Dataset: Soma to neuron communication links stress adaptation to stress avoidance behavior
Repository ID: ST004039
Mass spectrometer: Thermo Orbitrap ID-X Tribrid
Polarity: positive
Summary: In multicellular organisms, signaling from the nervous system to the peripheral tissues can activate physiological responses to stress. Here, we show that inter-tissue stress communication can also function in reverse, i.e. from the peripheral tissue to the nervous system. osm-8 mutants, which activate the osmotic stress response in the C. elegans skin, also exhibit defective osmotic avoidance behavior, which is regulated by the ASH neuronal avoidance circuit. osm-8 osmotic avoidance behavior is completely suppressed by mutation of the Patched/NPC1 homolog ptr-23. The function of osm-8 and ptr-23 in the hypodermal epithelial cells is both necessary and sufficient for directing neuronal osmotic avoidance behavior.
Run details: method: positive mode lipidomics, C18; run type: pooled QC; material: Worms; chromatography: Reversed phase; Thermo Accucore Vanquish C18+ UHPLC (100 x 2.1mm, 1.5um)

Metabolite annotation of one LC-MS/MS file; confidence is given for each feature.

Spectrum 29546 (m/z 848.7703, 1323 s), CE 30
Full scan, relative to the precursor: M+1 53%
strong (>30%): 95.086 [C7H11+] 549.487 [C35H65O4+] 563.507 589.522
medium (5-30%): 109.101 [C8H13+] 132.925 213.243 344.284 563.604 603.532
triacylglycerol; TG 50:2; C53H98O6; [M+NH4]+.

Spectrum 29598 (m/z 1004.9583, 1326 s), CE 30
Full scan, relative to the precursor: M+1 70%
strong (>30%): 109.101 [C8H13+] 577.519 [C37H69O4+] 691.662 705.676 [C46H89O4+] 717.682 719.691 [C47H91O4+]
medium (5-30%): 549.487 591.533 [C38H71O4+] 731.694 745.699
[M+NH4]+ of TG 61:1, C64H122O6 (rule-based lipid annotation). Only the total of carbons and double bonds is known.

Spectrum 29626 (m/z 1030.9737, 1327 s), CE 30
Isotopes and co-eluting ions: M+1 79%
strong (>30%): 603.535 [C39H71O4+] 617.550 [C40H73O4+] 717.675 [C47H89O4+] 731.691 [C48H91O4+] 745.706 [C49H93O4+]
medium (5-30%): 109.101 [C8H13+] 121.101 [C9H13+] 123.117 [C9H15+] 135.117 [C10H15+] 575.504 [C37H67O4+]
Likely formula C66H124O6 ([M+NH4]+, ion C66H128NO6+). Likely class: Glycerolipids.

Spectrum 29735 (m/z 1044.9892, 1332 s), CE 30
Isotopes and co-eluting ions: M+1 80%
strong (>30%): 589.519 [C38H69O4+] 617.550 [C40H73O4+] 731.691 [C48H91O4+] 745.706 [C49H93O4+] 759.722 [C50H95O4+]
medium (5-30%): 109.101 [C8H13+] 111.117 [C8H15+] 121.101 [C9H13+] 135.117 [C10H15+] 265.252 [C18H33O+]
Likely formula C67H126O6 ([M+NH4]+, ion C67H130NO6+). Likely class: Glycerolipids.

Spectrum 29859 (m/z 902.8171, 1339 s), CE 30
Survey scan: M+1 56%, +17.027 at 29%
strong (>30%): 589.516 [C38H69O4+] 603.532 [C39H71O4+] 617.547
medium (5-30%): 95.086 [C7H11+] 97.101 [C7H13+] 109.101 [C8H13+] 121.101 [C9H13+] 123.117 [C9H15+] 202.796 265.253 [C18H33O+]
Level 3: TG 54:3 | C57H104O6 | [M+NH4]+.

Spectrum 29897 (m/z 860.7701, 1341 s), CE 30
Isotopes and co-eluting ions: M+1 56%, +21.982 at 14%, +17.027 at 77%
strong (>30%): 575.504 [C37H67O4+]
medium (5-30%): 95.085 [C7H11+] 97.101 [C7H13+] 105.872 325.275 451.685 495.165 561.494 678.174 678.318
Lipid: TG 51:3 (C54H98O6, [M+NH4]+). Only the total of carbons and double bonds is known.

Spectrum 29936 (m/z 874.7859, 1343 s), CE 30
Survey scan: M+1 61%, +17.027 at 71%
strong (>30%): 95.086 [C7H11+] 575.502 [C37H67O4+] 589.515
medium (5-30%): 97.102 [C7H13+] 109.101 [C8H13+] 166.206 299.315 522.376 577.523 642.030
Lipid: TG 52:3 (C55H100O6, [M+NH4]+). Only the total of carbons and double bonds is known.

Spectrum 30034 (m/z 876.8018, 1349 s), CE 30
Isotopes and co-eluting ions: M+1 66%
strong (>30%): 95.085 [C7H11+] 563.497 577.520 589.520 591.533 [C38H71O4+] 617.549 [C40H73O4+]
medium (5-30%): 95.904 135.021 231.739 641.073
[M+NH4]+ of TG 52:2, C55H102O6 (rule-based lipid annotation). Sum composition; the individual chains are not resolved.

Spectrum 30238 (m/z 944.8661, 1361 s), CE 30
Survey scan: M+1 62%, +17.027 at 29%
strong (>30%): 126.154 232.979 366.951 631.566 [C41H75O4+] 681.902 852.797 869.806
Level 3: TG 57:3 | C60H110O6 | [M+NH4]+. Only the total of carbons and double bonds is known.

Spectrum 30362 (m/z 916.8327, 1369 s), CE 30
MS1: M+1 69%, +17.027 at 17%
strong (>30%): 603.532 617.553 631.570
medium (5-30%): 97.101 [C7H13+] 249.759 276.945 763.726
Level 3: TG 55:3 | C58H106O6 | [M+NH4]+.

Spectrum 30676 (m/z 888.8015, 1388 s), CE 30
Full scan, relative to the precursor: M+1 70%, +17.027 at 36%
strong (>30%): 575.507 589.518 [C38H69O4+] 603.535 [C39H71O4+]
medium (5-30%): 95.085 [C7H11+] 102.049 109.101 [C8H13+] 135.118 149.135 420.069 828.415
Level 3: TG 53:3 | C56H102O6 | [M+NH4]+.

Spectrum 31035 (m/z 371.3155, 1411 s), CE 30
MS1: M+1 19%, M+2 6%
strong (>30%): 59.061 71.085 [C5H11+] 87.956 111.044 [C6H7O2+] 129.055 [C6H9O3+]
medium (5-30%): 108.851
Ion formula C22H43O4+; adduct and structure open.

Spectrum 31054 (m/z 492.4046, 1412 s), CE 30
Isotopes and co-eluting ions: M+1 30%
strong (>30%): 102.128 [C6H16N+]
Tentative composition C30H54NO4+.

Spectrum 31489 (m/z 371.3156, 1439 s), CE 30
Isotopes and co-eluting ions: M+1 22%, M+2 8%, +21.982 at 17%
strong (>30%): 111.044 [C6H7O2+] 129.055 [C6H9O3+]
medium (5-30%): 59.975 101.060 [C5H9O2+] 205.124
Ion formula C22H43O4+; adduct and structure open.

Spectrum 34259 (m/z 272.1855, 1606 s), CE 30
strong (>30%): 111.044 [C6H7O2+] 167.107 [C10H15O2+] 255.124
medium (5-30%): 137.865
Ion formula C14H26NO4+; adduct and structure open.

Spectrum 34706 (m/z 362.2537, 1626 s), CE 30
strong (>30%): 97.065 [C6H9O+] 99.044 [C5H7O2+] 104.992 113.060 [C6H9O2+] 115.075 [C6H11O2+] 120.022 123.081 [C8H11O+] 131.070 [C6H11O3+]
medium (5-30%): 58.977 155.044
Ion formula C18H36NO6+; adduct and structure open.

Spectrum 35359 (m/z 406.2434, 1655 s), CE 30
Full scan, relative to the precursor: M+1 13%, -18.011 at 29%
strong (>30%): 88.112 97.065 [C6H9O+] 99.044 [C5H7O2+] 123.080 [C8H11O+]
medium (5-30%): 59.060 101.060 [C5H9O2+] 111.080 [C7H11O+] 113.059 [C6H9O2+] 115.075 [C6H11O2+] 169.086 [C9H13O3+]
Tentative composition C19H36NO8+.

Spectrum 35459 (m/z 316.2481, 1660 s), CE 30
strong (>30%): 82.051 111.044 [C6H7O2+] 111.080 [C7H11O+] 264.162
Ion formula C17H34NO4+; adduct and structure open.

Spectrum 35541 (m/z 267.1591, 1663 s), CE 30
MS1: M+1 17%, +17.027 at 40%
strong (>30%): 59.962 109.101 [C8H13+] 169.086 [C9H13O3+ loss of C6H10O] 202.175
Ion formula C15H23O4+; adduct and structure open.

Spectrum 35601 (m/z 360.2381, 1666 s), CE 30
strong (>30%): 74.096 [C4H12N+] 88.112 [C5H14N+] 97.065 [C6H9O+] 109.100 [C8H13+] 200.908
Ion formula C18H34NO6+; adduct and structure open.

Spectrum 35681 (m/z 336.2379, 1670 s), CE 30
strong (>30%): 97.064 [C6H9O+] 101.060 [C5H9O2+] 105.136 115.075 [C6H11O2+] 123.081 [C8H11O+] 148.195 249.074 278.730
Ion formula C16H34NO6+; adduct and structure open.

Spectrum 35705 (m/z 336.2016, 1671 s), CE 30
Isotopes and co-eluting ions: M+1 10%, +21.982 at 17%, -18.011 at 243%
strong (>30%): 97.065 [C6H9O+] 101.060 [C5H9O2+] 115.075 [C6H11O2+] 123.080 [C8H11O+] 159.797
Ion formula C15H30NO7+; adduct and structure open.

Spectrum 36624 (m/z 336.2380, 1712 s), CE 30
strong (>30%): 59.049 [C3H7O+] 82.017 97.065 [C6H9O+] 101.060 [C5H9O2+] 115.075 [C6H11O2+] 123.080 [C8H11O+] 134.021 312.919
Ion formula C16H34NO6+; adduct and structure open.

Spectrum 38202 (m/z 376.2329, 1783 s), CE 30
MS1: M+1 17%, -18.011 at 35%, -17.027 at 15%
strong (>30%): 59.060 88.112 [C5H14N+] 97.064 [C6H9O+] 99.044 [C5H7O2+] 101.060 [C5H9O2+] 113.059 [C6H9O2+] 115.075 [C6H11O2+] 123.080 [C8H11O+] 123.117 [C9H15+]
Tentative composition C18H34NO7+.

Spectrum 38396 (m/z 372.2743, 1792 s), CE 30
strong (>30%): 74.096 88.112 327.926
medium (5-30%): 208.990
Ion formula C20H38NO5+; adduct and structure open.

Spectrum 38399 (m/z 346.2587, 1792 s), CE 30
strong (>30%): 88.113 [C5H14N+] 97.065 [C6H9O+] 113.060 [C6H9O2+] 186.094
Ion formula C18H36NO5+; adduct and structure open.
